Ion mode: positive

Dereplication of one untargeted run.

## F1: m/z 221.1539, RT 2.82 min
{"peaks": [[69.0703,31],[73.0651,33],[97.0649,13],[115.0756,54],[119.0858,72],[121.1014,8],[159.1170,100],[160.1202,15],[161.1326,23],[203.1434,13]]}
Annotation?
Composition C14H21O2+; not identified further.
Annotated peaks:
  m/z 69.0703 C5H9+
  m/z 73.0651 C4H9O+
  m/z 97.0649 C6H9O+
  m/z 115.0756 C6H11O2+
  m/z 119.0858 C9H11+
  m/z 121.1014 C9H13+
  m/z 159.1170 C12H15+ loss of C2H6O2
  m/z 161.1326 C12H17+ loss of C2H4O2
  m/z 203.1434 C14H19O+ loss of H2O

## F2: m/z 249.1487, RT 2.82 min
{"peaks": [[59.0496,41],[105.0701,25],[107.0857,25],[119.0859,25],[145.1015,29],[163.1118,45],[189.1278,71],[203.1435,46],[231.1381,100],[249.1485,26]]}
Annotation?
Composition C15H21O3+; not identified further.
Annotated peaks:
  m/z 59.0496 C3H7O+
  m/z 105.0701 C8H9+
  m/z 107.0857 C8H11+
  m/z 119.0859 C9H11+
  m/z 145.1015 C11H13+
  m/z 163.1118 C11H15O+ loss of C4H6O2
  m/z 189.1278 C13H17O+ loss of C2H4O2
  m/z 203.1435 C14H19O+ loss of CH2O2
  m/z 231.1381 C15H19O2+ loss of H2O
  m/z 249.1485 C15H21O3+ precursor

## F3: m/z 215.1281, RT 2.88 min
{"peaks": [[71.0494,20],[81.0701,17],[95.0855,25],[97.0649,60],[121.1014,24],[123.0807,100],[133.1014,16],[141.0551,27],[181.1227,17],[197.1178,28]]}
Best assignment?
Composition C11H19O4+; not identified further.
Annotated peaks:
  m/z 71.0494 C4H7O+
  m/z 81.0701 C6H9+
  m/z 95.0855 C7H11+
  m/z 97.0649 C6H9O+
  m/z 121.1014 C9H13+ loss of C2H6O4
  m/z 123.0807 C8H11O+ loss of C3H8O3
  m/z 133.1014 C10H13+ loss of CH6O4
  m/z 141.0551 C7H9O3+ loss of C4H10O
  m/z 197.1178 C11H17O3+ loss of H2O

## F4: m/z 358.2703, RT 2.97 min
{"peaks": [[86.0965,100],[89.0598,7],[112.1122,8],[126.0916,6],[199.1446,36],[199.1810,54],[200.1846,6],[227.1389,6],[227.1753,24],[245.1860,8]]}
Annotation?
Likely formula C18H35N3O4 ([M+H]+, ion C18H36N3O4+).
Annotated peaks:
  m/z 86.0965 C5H12N+
  m/z 112.1122 C7H14N+
  m/z 126.0916 C7H12NO+
  m/z 199.1446 C10H19N2O2+
  m/z 199.1810 C11H23N2O+
  m/z 227.1389 C11H19N2O3+
  m/z 227.1753 C12H23N2O2+
  m/z 245.1860 C12H25N2O3+
Candidates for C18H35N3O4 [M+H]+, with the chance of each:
  Leu-leu-leu, CC(C)CC(N)C(=O)NC(CC(C)C)C(=O)NC(CC(C)C)C(=O)O (13%)
  not listed (87%)

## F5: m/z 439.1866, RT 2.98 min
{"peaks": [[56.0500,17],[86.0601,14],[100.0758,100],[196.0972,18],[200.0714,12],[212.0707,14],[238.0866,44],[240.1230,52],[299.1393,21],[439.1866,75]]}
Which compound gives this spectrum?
Likely formula C24H26N2O6 ([M+H]+, ion C24H27N2O6+).
Annotated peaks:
  m/z 56.0500 C3H6N+
  m/z 86.0601 C4H8NO+
  m/z 100.0758 C5H10NO+
  m/z 196.0972 C10H14NO3+
  m/z 200.0714 C12H10NO2+
  m/z 212.0707 C13H10NO2+
  m/z 238.0866 C15H12NO2+
  m/z 240.1230 C12H18NO4+
  m/z 299.1393 C17H19N2O3+
  m/z 439.1866 C24H27N2O6+ precursor

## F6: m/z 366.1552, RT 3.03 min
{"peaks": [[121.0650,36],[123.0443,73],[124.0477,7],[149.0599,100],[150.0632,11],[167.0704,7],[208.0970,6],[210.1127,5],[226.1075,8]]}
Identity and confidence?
Likely formula C18H20O7 ([M+NH4]+, ion C18H24NO7+).
Annotated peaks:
  m/z 121.0650 C8H9O+
  m/z 123.0443 C7H7O2+
  m/z 149.0599 C9H9O2+
  m/z 167.0704 C9H11O3+
  m/z 208.0970 C11H14NO3+
  m/z 210.1127 C11H16NO3+
  m/z 226.1075 C11H16NO4+

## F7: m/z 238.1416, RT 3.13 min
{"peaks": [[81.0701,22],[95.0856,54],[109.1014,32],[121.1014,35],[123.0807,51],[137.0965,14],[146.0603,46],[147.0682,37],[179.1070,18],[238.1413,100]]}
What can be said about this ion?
Likely formula C11H21NO3 ([M+Na]+, ion C11H21NNaO3+). This ion alone may not settle the call.
Annotated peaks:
  m/z 81.0701 C6H9+
  m/z 95.0856 C7H11+
  m/z 109.1014 C8H13+
  m/z 121.1014 C9H13+
  m/z 123.0807 C8H11O+
  m/z 137.0965 C9H13O+
  m/z 179.1070 C11H15O2+ loss of H6NNaO
  m/z 238.1413 C11H21NNaO3+ precursor

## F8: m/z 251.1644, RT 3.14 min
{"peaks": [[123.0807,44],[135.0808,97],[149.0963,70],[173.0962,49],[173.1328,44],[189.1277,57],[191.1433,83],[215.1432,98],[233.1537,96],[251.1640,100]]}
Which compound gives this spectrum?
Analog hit: 5-hydroxyculmorin | CC1(C)C(O)CCC2(C)C3C(O)CC2(C)C(O)C31 | [M+H-H2O]+ | delta +13.9793 | +O -H2. (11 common, 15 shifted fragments) Ion formula C15H23O3+. The link is tentative.
Annotated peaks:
  m/z 123.0807 C8H11O+
  m/z 135.0808 C9H11O+
  m/z 149.0963 C10H13O+
  m/z 173.0962 C12H13O+ loss of C3H10O2
  m/z 173.1328 C13H17+ loss of C2H6O3
  m/z 189.1277 C13H17O+ loss of C2H6O2
  m/z 191.1433 C13H19O+ loss of C2H4O2
  m/z 215.1432 C15H19O+ loss of 2 H2O
  m/z 233.1537 C15H21O2+ loss of H2O
  m/z 251.1640 C15H23O3+ precursor
